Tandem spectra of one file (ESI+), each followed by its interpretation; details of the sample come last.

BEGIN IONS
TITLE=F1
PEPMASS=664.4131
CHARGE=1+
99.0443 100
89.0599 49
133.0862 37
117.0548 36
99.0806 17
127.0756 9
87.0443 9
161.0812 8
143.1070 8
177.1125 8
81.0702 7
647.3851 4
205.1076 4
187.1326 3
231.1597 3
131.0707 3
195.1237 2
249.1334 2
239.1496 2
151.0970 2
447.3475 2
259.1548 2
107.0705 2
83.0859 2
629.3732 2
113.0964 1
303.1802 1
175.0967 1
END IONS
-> Likely formula C29H58O15 ([M+NH4]+, ion C29H62NO15+). It comes off at 5.7 min.
Fragment ions: 81.0702 C6H9+ | 87.0443 C4H7O2+ | 89.0599 C4H9O2+ | 99.0443 C5H7O2+ | 99.0806 C6H11O+ | 117.0548 C5H9O3+ | 127.0756 C7H11O2+ | 143.1070 C8H15O2+ | 161.0812 C7H13O4+ | 647.3851 C29H59O15+ loss of NH3

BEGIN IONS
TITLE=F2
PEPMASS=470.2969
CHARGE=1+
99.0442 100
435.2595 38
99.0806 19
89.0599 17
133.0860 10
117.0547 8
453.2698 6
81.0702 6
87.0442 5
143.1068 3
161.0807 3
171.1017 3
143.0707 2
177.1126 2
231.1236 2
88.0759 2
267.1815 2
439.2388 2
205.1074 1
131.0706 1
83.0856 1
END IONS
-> Likely formula C21H40O10 ([M+NH4]+, ion C21H44NO10+). It comes off at 5.9 min.
Fragment ions: 81.0702 C6H9+ | 87.0442 C4H7O2+ | 89.0599 C4H9O2+ | 99.0442 C5H7O2+ | 99.0806 C6H11O+ | 117.0547 C5H9O3+ | 435.2595 C21H39O9+ loss of H2O + NH3 | 453.2698 C21H41O10+ loss of NH3

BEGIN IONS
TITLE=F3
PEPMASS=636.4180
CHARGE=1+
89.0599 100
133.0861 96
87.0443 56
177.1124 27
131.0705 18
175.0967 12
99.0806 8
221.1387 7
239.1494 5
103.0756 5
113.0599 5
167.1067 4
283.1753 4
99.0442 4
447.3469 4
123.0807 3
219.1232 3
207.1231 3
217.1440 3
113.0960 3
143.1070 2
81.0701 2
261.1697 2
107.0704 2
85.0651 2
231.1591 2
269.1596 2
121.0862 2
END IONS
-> Likely formula C28H58O14 ([M+NH4]+, ion C28H62NO14+). It comes off at 6.3 min.
Chance of each structure for C28H58O14 [M+NH4]+: 19% CCOCCOCCOCCOCCOCCOCCOCCOCCOCCOCCOCCOCCOCCO | 13% OCCOCCOCCOCCOCCOCCOCCCCOCCOCCOCCOCCOCCOCCO (in silico) | 68% none of these
Fragment ions: 87.0443 C4H7O2+ | 89.0599 C4H9O2+ | 99.0806 C6H11O+ | 103.0756 C5H11O2+ | 113.0599 C6H9O2+ | 131.0705 C6H11O3+ | 167.1067 C10H15O2+ | 175.0967 C8H15O4+ | 221.1387 C10H21O5+ | 239.1494 C10H23O6+

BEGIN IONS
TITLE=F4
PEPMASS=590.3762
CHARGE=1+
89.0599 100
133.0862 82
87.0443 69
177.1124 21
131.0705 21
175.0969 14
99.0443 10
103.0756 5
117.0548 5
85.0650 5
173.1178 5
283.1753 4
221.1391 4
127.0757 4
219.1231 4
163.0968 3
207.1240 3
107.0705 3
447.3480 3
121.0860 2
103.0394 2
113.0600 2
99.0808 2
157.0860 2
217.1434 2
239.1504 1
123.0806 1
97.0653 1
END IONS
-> Likely formula C26H52O13 ([M+NH4]+, ion C26H56NO13+). It comes off at 5.7 min.
Fragment ions: 85.0650 C5H9O+ | 87.0443 C4H7O2+ | 89.0599 C4H9O2+ | 99.0443 C5H7O2+ | 103.0756 C5H11O2+ | 117.0548 C5H9O3+ | 131.0705 C6H11O3+ | 173.1178 C9H17O3+ | 175.0969 C8H15O4+ | 283.1753 C12H27O7+

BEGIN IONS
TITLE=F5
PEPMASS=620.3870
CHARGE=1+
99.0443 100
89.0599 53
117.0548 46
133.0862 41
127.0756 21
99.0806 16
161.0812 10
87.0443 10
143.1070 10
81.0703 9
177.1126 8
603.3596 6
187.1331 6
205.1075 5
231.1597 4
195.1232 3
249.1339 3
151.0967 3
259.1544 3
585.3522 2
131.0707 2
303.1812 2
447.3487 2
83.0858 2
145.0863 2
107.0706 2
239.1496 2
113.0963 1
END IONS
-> Likely formula C27H54O14 ([M+NH4]+, ion C27H58NO14+). It comes off at 5.6 min.
Fragment ions: 81.0703 C6H9+ | 87.0443 C4H7O2+ | 89.0599 C4H9O2+ | 99.0443 C5H7O2+ | 99.0806 C6H11O+ | 117.0548 C5H9O3+ | 127.0756 C7H11O2+ | 143.1070 C8H15O2+ | 161.0812 C7H13O4+ | 187.1331 C10H19O3+ | 205.1075 C9H17O5+ | 603.3596 C27H55O14+ loss of NH3

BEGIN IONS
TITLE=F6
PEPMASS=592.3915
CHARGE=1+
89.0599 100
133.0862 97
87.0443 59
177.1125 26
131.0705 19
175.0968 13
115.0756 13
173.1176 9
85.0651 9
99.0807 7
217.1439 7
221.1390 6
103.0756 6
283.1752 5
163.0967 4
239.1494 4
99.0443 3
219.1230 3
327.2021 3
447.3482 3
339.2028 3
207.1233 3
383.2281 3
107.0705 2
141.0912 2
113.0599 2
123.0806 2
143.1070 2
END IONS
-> Likely formula C26H54O13 ([M+NH4]+, ion C26H58NO13+). It comes off at 6.1 min.
Fragment ions: 85.0651 C5H9O+ | 87.0443 C4H7O2+ | 89.0599 C4H9O2+ | 99.0807 C6H11O+ | 103.0756 C5H11O2+ | 115.0756 C6H11O2+ | 131.0705 C6H11O3+ | 173.1176 C9H17O3+ | 175.0968 C8H15O4+ | 217.1439 C11H21O4+ | 221.1390 C10H21O5+ | 283.1752 C12H27O7+

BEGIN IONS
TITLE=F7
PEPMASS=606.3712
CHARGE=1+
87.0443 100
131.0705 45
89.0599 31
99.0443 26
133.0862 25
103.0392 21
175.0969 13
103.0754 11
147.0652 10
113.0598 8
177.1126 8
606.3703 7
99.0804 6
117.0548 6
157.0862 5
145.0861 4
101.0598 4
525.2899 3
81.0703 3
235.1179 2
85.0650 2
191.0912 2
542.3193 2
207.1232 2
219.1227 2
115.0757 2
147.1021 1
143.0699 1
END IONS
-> Likely formula C26H52O14 ([M+NH4]+, ion C26H56NO14+). It comes off at 6.2 min.
Chance of each structure for C26H52O14 [M+NH4]+: 23% CC(=O)OCCOCCOCCOCCOCCOCCOCCOCCOCCOCCOCCOCCO (in silico) | 77% none of these
Fragment ions: 87.0443 C4H7O2+ | 89.0599 C4H9O2+ | 99.0443 C5H7O2+ | 99.0804 C6H11O+ | 101.0598 C5H9O2+ | 103.0392 C4H7O3+ | 103.0754 C5H11O2+ | 113.0598 C6H9O2+ | 117.0548 C5H9O3+ | 131.0705 C6H11O3+ | 145.0861 C7H13O3+ | 147.0652 C6H11O4+ | 157.0862 C8H13O3+ | 175.0969 C8H15O4+ | 606.3703 precursor

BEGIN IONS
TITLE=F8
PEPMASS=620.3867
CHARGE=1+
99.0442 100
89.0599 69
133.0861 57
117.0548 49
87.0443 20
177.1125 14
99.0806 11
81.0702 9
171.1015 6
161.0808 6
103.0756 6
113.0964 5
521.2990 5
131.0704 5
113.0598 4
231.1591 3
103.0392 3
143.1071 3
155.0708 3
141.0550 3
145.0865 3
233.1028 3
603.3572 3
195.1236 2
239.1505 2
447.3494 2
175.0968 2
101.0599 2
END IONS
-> Likely formula C27H54O14 ([M+NH4]+, ion C27H58NO14+). It comes off at 6.3 min.
Fragment ions: 81.0702 C6H9+ | 87.0443 C4H7O2+ | 89.0599 C4H9O2+ | 99.0442 C5H7O2+ | 99.0806 C6H11O+ | 103.0756 C5H11O2+ | 113.0964 C7H13O+ | 117.0548 C5H9O3+ | 131.0704 C6H11O3+ | 161.0808 C7H13O4+ | 171.1015 C9H15O3+

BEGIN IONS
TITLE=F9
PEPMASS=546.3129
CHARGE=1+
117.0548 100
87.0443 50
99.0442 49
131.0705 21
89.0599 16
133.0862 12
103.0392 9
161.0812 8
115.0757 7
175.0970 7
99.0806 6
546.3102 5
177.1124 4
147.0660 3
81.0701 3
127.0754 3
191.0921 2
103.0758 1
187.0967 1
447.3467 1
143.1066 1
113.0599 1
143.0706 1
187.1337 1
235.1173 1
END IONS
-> Likely formula C23H44O13 ([M+NH4]+, ion C23H48NO13+). It comes off at 5.9 min.
Chance of each structure for C23H44O13 [M+NH4]+: 18% COC(=O)CCOCCOCCOCCOCCOCCOCCOCCOCCOCCC(=O)O | 6% COC(=O)CCOCCOCCOCCOCCOCCOCCOCCOCCOCC(=O)OC | 76% none of these
Fragment ions: 87.0443 C4H7O2+ | 89.0599 C4H9O2+ | 99.0442 C5H7O2+ | 99.0806 C6H11O+ | 103.0392 C4H7O3+ | 115.0757 C6H11O2+ | 117.0548 C5H9O3+ | 131.0705 C6H11O3+ | 161.0812 C7H13O4+ | 175.0970 C8H15O4+ | 546.3102 precursor

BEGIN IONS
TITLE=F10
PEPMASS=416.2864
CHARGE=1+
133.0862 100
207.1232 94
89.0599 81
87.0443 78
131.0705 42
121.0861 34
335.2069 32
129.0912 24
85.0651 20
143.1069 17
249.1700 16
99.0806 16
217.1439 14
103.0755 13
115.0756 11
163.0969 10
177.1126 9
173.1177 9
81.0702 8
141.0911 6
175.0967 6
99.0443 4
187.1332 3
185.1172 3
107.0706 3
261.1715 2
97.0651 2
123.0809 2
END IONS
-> Likely formula C18H38O9 ([M+NH4]+, ion C18H42NO9+). It comes off at 5.6 min.
Fragment ions: 81.0702 C6H9+ | 85.0651 C5H9O+ | 87.0443 C4H7O2+ | 89.0599 C4H9O2+ | 99.0443 C5H7O2+ | 99.0806 C6H11O+ | 103.0755 C5H11O2+ | 115.0756 C6H11O2+ | 121.0861 C5H13O3+ | 129.0912 C7H13O2+ | 131.0705 C6H11O3+ | 141.0911 C8H13O2+ | 143.1069 C8H15O2+ | 163.0969 C7H15O4+ | 173.1177 C9H17O3+ | 175.0967 C8H15O4+ | 207.1232 C9H19O5+ | 217.1439 C11H21O4+ loss of C7H21NO5 | 335.2069 C16H31O7+ loss of C2H11NO2

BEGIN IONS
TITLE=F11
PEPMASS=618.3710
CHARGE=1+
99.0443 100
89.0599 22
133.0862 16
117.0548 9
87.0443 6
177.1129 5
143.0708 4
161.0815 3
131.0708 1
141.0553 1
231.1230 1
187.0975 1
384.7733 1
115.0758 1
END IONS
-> Likely formula C27H52O14 ([M+NH4]+, ion C27H56NO14+). It comes off at 5.8 min.
Chance of each structure for C27H52O14 [M+NH4]+: 50% C=CC(=O)OCCOCCOCCOCCOCCOCCOCCOCCOCCOCCOCCOCCO | 50% none of these
Fragment ions: 87.0443 C4H7O2+ | 89.0599 C4H9O2+ | 99.0443 C5H7O2+ | 117.0548 C5H9O3+ | 143.0708 C7H11O3+

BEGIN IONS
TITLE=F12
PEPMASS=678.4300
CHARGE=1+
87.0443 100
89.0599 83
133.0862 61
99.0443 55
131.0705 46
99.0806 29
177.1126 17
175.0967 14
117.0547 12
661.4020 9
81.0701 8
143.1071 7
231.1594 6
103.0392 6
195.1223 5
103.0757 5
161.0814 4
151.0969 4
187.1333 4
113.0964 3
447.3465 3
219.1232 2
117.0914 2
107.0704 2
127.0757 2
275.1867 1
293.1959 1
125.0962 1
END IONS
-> Likely formula C30H60O15 ([M+NH4]+, ion C30H64NO15+). It comes off at 6.4 min.
Fragment ions: 81.0701 C6H9+ | 87.0443 C4H7O2+ | 89.0599 C4H9O2+ | 99.0443 C5H7O2+ | 99.0806 C6H11O+ | 103.0392 C4H7O3+ | 103.0757 C5H11O2+ | 117.0547 C5H9O3+ | 131.0705 C6H11O3+ | 143.1071 C8H15O2+ | 175.0967 C8H15O4+ | 195.1223 C8H19O5+ | 231.1594 C12H23O4+ | 661.4020 C30H61O15+ loss of NH3

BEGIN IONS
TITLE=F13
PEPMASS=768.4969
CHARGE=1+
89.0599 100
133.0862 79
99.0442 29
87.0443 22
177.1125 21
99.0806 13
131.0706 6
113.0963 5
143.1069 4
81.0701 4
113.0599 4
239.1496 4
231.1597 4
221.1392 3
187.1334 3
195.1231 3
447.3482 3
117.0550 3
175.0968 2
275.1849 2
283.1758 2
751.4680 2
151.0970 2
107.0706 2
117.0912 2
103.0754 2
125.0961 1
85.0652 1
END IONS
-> Likely formula C34H70O17 ([M+NH4]+, ion C34H74NO17+). It comes off at 5.9 min.
Chance of each structure for C34H70O17 [M+NH4]+: 7% CCC(CO)(COCCOCCOCCOCCOCCOCCOCCO)COCCOCCOCCOCCOCCOCCOCCO (in silico) | 4% CCC(COCCOCCOCCOCCO)(COCCOCCOCCOCCOCCO)COCCOCCOCCOCCOCCO (in silico) | 89% none of these
Fragment ions: 81.0701 C6H9+ | 87.0443 C4H7O2+ | 89.0599 C4H9O2+ | 99.0442 C5H7O2+ | 99.0806 C6H11O+ | 113.0599 C6H9O2+ | 113.0963 C7H13O+ | 131.0706 C6H11O3+ | 143.1069 C8H15O2+

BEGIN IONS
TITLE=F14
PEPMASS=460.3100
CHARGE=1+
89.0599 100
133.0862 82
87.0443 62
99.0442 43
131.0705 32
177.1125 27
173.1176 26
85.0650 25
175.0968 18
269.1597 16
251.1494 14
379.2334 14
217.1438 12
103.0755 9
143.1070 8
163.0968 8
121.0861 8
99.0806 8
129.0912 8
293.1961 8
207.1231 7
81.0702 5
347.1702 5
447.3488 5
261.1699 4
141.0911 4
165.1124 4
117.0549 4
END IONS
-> Likely formula C20H42O10 ([M+NH4]+, ion C20H46NO10+). It comes off at 5.9 min.
Fragment ions: 81.0702 C6H9+ | 85.0650 C5H9O+ | 87.0443 C4H7O2+ | 89.0599 C4H9O2+ | 99.0442 C5H7O2+ | 99.0806 C6H11O+ | 103.0755 C5H11O2+ | 121.0861 C5H13O3+ | 129.0912 C7H13O2+ | 131.0705 C6H11O3+ | 141.0911 C8H13O2+ | 143.1070 C8H15O2+ | 163.0968 C7H15O4+ | 173.1176 C9H17O3+ | 175.0968 C8H15O4+ | 207.1231 C9H19O5+ | 217.1438 C11H21O4+ | 251.1494 C11H23O6+ | 269.1597 C11H25O7+ loss of C9H21NO3 | 379.2334 C18H35O8+ loss of C2H11NO2

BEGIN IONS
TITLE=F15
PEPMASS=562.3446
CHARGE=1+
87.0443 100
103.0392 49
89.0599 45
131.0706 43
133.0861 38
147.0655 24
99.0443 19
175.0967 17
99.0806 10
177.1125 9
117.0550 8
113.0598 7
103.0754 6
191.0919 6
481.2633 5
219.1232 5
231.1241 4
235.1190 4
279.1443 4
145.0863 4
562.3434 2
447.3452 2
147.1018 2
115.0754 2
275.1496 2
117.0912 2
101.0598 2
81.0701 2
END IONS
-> Likely formula C24H48O13 ([M+NH4]+, ion C24H52NO13+). It comes off at 6.1 min.
Chance of each structure for C24H48O13 [M+NH4]+: 47% COC(=O)CCOCCOCCOCCOCCOCCOCCOCCOCCOCCOCCO | 53% none of these
Fragment ions: 87.0443 C4H7O2+ | 89.0599 C4H9O2+ | 99.0443 C5H7O2+ | 99.0806 C6H11O+ | 103.0392 C4H7O3+ | 103.0754 C5H11O2+ | 113.0598 C6H9O2+ | 117.0550 C5H9O3+ | 131.0706 C6H11O3+ | 147.0655 C6H11O4+ | 175.0967 C8H15O4+ | 191.0919 C8H15O5+ | 219.1232 C10H19O5+ | 562.3434 precursor

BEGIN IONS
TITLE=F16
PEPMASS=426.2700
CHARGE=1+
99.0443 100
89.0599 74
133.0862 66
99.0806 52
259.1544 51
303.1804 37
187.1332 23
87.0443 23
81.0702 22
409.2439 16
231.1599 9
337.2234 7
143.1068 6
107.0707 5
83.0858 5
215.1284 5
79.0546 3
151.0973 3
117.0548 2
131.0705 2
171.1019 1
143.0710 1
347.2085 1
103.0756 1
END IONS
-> Likely formula C19H36O9 ([M+NH4]+, ion C19H40NO9+). It comes off at 6.2 min.
Fragment ions: 81.0702 C6H9+ | 83.0858 C6H11+ | 87.0443 C4H7O2+ | 89.0599 C4H9O2+ | 99.0443 C5H7O2+ | 99.0806 C6H11O+ | 107.0707 C4H11O3+ | 143.1068 C8H15O2+ | 187.1332 C10H19O3+ | 215.1284 C11H19O4+ | 231.1599 C12H23O4+ loss of C7H17NO5 | 337.2234 C16H33O7+ loss of C3H7NO2 | 409.2439 C19H37O9+ loss of NH3

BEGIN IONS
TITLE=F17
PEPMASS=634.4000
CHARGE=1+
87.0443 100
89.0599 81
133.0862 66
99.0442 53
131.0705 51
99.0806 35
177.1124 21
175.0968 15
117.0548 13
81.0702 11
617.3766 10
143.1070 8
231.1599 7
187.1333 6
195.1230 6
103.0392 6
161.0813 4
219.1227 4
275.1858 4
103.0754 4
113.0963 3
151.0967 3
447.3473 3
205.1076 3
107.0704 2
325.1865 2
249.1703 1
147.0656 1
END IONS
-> Likely formula C28H56O14 ([M+NH4]+, ion C28H60NO14+). It comes off at 6.4 min.
Fragment ions: 81.0702 C6H9+ | 87.0443 C4H7O2+ | 89.0599 C4H9O2+ | 99.0442 C5H7O2+ | 99.0806 C6H11O+ | 103.0392 C4H7O3+ | 117.0548 C5H9O3+ | 131.0705 C6H11O3+ | 143.1070 C8H15O2+ | 175.0968 C8H15O4+ | 187.1333 C10H19O3+ | 195.1230 C8H19O5+ | 231.1599 C12H23O4+ | 617.3766 C28H57O14+ loss of NH3

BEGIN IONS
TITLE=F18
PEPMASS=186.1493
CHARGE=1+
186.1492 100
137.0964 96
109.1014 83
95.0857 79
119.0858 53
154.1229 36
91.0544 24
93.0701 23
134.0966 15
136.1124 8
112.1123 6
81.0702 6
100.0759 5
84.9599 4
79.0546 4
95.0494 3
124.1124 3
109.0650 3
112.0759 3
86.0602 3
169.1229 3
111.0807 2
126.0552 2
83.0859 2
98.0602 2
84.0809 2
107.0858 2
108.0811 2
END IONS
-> Ion formula C10H20NO2+; adduct and structure open. It comes off at 5.8 min.
Fragment ions: 79.0546 C6H7+ loss of C4H13NO2 | 81.0702 C6H9+ loss of C4H11NO2 | 91.0544 C7H7+ loss of C3H13NO2 | 93.0701 C7H9+ loss of C3H11NO2 | 95.0857 C7H11+ loss of C3H9NO2 | 100.0759 C5H10NO+ loss of C5H10O | 109.1014 C8H13+ loss of C2H7NO2 | 112.1123 C7H14N+ loss of C3H6O2 | 119.0858 C9H11+ loss of CH9NO2 | 134.0966 C9H12N+ loss of CH8O2 | 136.1124 C9H14N+ loss of CH6O2 | 137.0964 C9H13O+ loss of CH7NO | 154.1229 C9H16NO+ loss of CH4O | 186.1492 precursor

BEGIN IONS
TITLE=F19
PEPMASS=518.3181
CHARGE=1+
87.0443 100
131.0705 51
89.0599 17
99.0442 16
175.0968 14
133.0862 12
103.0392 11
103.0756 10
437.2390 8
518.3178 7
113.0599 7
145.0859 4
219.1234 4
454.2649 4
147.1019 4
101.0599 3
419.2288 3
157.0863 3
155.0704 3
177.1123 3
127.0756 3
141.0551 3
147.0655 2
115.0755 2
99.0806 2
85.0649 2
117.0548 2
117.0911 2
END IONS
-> Likely formula C22H44O12 ([M+NH4]+, ion C22H48NO12+). It comes off at 5.9 min.
Chance of each structure for C22H44O12 [M+NH4]+: 21% CC(=O)OCCOCCOCCOCCOCCOCCOCCOCCOCCOCCO (in silico) | 3% COC(=O)CCOCCOCCOCCOCCOCCOCCOCCOCCOCCO | 76% none of these
Fragment ions: 87.0443 C4H7O2+ | 89.0599 C4H9O2+ | 99.0442 C5H7O2+ | 103.0392 C4H7O3+ | 103.0756 C5H11O2+ | 113.0599 C6H9O2+ | 131.0705 C6H11O3+ | 145.0859 C7H13O3+ | 175.0968 C8H15O4+ | 219.1234 C10H19O5+ | 437.2390 C20H37O10+ loss of C2H11NO2 | 518.3178 precursor

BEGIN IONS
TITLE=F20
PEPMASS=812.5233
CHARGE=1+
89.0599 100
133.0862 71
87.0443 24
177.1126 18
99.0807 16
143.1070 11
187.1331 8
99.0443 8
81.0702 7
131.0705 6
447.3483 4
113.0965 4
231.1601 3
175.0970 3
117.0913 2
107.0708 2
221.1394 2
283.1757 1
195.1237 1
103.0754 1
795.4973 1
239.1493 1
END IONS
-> Likely formula C36H74O18 ([M+NH4]+, ion C36H78NO18+). It comes off at 5.9 min.
Chance of each structure for C36H74O18 [M+NH4]+: 30% CCC(COCCOCCOCCOCCOCCO)(COCCOCCOCCOCCOCCO)COCCOCCOCCOCCOCCO | 5% CCC(COCCOCCOCCOCCO)(COCCOCCOCCOCCO)COCCOCCOCCOCCOCCOCCOCCO (in silico) | 4% CCC(CO)(COCCOCCOCCOCCOCCOCCOCCO)COCCOCCOCCOCCOCCOCCOCCOCCO (in silico) | 61% none of these
Fragment ions: 81.0702 C6H9+ | 87.0443 C4H7O2+ | 89.0599 C4H9O2+ | 99.0443 C5H7O2+ | 99.0807 C6H11O+ | 113.0965 C7H13O+ | 131.0705 C6H11O3+ | 143.1070 C8H15O2+ | 187.1331 C10H19O3+

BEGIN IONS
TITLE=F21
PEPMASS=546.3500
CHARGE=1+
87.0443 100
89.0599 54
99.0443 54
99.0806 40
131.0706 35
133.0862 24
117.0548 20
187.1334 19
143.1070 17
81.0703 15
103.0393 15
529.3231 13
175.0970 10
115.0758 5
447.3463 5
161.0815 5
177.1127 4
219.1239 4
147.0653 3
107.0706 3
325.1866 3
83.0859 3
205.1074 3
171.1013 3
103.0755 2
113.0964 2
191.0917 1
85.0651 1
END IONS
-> Likely formula C24H48O12 ([M+NH4]+, ion C24H52NO12+). It comes off at 6.1 min.
Fragment ions: 81.0703 C6H9+ | 87.0443 C4H7O2+ | 89.0599 C4H9O2+ | 99.0443 C5H7O2+ | 99.0806 C6H11O+ | 103.0393 C4H7O3+ | 115.0758 C6H11O2+ | 117.0548 C5H9O3+ | 131.0706 C6H11O3+ | 143.1070 C8H15O2+ | 161.0815 C7H13O4+ | 175.0970 C8H15O4+ | 187.1334 C10H19O3+ | 529.3231 C24H49O12+ loss of NH3

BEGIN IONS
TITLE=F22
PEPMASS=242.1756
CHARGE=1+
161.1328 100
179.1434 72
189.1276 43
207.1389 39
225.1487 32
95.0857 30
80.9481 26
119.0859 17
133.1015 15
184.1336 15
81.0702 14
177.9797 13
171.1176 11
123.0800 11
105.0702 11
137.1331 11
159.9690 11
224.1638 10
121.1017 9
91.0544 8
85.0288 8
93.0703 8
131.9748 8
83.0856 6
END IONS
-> Ion formula C13H24NO3+; adduct and structure open. It comes off at 6.4 min.
Fragment ions: 81.0702 C6H9+ loss of C7H15NO3 | 83.0856 C6H11+ loss of C7H13NO3 | 85.0288 C4H5O2+ loss of C9H19NO | 91.0544 C7H7+ loss of C6H17NO3 | 93.0703 C7H9+ loss of C6H15NO3 | 95.0857 C7H11+ loss of C6H13NO3 | 105.0702 C8H9+ loss of C5H15NO3 | 119.0859 C9H11+ loss of C4H13NO3 | 121.1017 C9H13+ loss of C4H11NO3 | 123.0800 C8H11O+ loss of C5H13NO2 | 137.1331 C10H17+ loss of C3H7NO3 | 161.1328 C12H17+ loss of CH7NO3 | 171.1176 C13H15+ loss of H9NO3 | 179.1434 C12H19O+ loss of CH5NO2 | 184.1336 C10H18NO2+ loss of C3H6O | 189.1276 C13H17O+ loss of 2 H2O + NH3 | 207.1389 C13H19O2+ loss of H2O + NH3 | 224.1638 C13H22NO2+ loss of H2O | 225.1487 C13H21O3+ loss of NH3

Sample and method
Source given for the study: environmental samples
MS platform: Q Exactive
Extract: solid-phase extraction (PPL)
Material: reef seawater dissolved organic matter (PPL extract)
Setting: coral reef, Moorea
Dataset: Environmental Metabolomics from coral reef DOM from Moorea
